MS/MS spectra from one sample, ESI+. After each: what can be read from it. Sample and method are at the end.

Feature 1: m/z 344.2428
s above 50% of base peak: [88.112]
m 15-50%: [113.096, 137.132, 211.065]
The ion is C18H34NO5+. (p = 0.91). RT 83 s. Energy setting: 30.
Assigned peaks: m/z 88.112 C5H14N+; m/z 113.096 C7H13O+; m/z 137.132 C10H17+

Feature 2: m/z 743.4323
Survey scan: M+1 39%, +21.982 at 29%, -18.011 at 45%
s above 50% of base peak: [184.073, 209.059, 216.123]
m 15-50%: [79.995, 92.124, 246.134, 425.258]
Unknown. RT 87 s. Energy setting: 30.

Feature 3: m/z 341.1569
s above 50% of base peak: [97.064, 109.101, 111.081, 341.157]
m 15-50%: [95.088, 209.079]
The ion is C15H26NaO7+. This ion alone may not settle the call. (p = 0.91). RT 89 s. Energy setting: 30.
Assigned peaks: m/z 97.064 C6H9O+; m/z 109.101 C8H13+; m/z 111.081 C7H11O+; m/z 209.079 C9H14NaO4+; m/z 341.157 precursor

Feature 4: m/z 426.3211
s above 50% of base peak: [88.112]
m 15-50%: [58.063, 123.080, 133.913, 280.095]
The ion is C24H44NO5+. (p = 0.93). RT 89 s. Energy setting: 30.
Assigned peaks: m/z 88.112 C5H14N+; m/z 123.080 C8H11O+

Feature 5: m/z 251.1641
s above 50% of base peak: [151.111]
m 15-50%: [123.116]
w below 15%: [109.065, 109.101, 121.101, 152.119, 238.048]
Likely formula C15H22O3 ([M+H]+, ion C15H23O3+). (p = 0.91). RT 92 s. Energy setting: 30.
Assigned peaks: m/z 109.065 C7H9O+; m/z 109.101 C8H13+; m/z 121.101 C9H13+; m/z 123.116 C9H15+; m/z 151.111 C10H15O+

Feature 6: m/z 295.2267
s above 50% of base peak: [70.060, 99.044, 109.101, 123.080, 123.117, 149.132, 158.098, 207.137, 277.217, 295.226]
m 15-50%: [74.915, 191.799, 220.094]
The ion is C18H31O3+. (p = 0.95). RT 96 s. Energy setting: 30.
Assigned peaks: m/z 99.044 C5H7O2+; m/z 109.101 C8H13+; m/z 123.080 C8H11O+; m/z 123.117 C9H15+; m/z 149.132 C11H17+; m/z 207.137 C13H19O2+ (loss of C5H12O); m/z 295.226 precursor

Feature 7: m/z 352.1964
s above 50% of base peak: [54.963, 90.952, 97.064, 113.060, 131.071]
The ion is C15H30NO8+. This ion alone may not settle the call. (p = 0.95). RT 96 s. Energy setting: 30.
Assigned peaks: m/z 97.064 C6H9O+; m/z 113.060 C6H9O2+; m/z 131.071 C6H11O3+

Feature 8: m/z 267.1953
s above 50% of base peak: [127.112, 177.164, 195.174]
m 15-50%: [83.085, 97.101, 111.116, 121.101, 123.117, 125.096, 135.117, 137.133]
The ion is C16H27O3+. (p = 0.99). RT 104 s. Energy setting: 30.
Assigned peaks: m/z 83.085 C6H11+; m/z 97.101 C7H13+; m/z 111.116 C8H15+; m/z 121.101 C9H13+; m/z 123.117 C9H15+; m/z 125.096 C8H13O+; m/z 127.112 C8H15O+; m/z 135.117 C10H15+; m/z 137.133 C10H17+; m/z 177.164 C13H21+ (loss of C3H6O3); m/z 195.174 C13H23O+ (loss of C3H4O2)

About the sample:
Organism or sample type: Caenorhabditis elegans
Mass spectrometer: Thermo Orbitrap ID-X Tribrid
Study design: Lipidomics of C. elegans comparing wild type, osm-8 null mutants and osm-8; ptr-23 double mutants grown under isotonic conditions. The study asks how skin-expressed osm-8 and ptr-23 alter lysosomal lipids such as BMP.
Material: whole worms (day 1 adults)
Genotype: osm-8(dr170) mutant
Medium: NGM plates with OP50, 51 mM NaCl
Time: day 1 adult
Method: positive mode lipidomics, C18
Project: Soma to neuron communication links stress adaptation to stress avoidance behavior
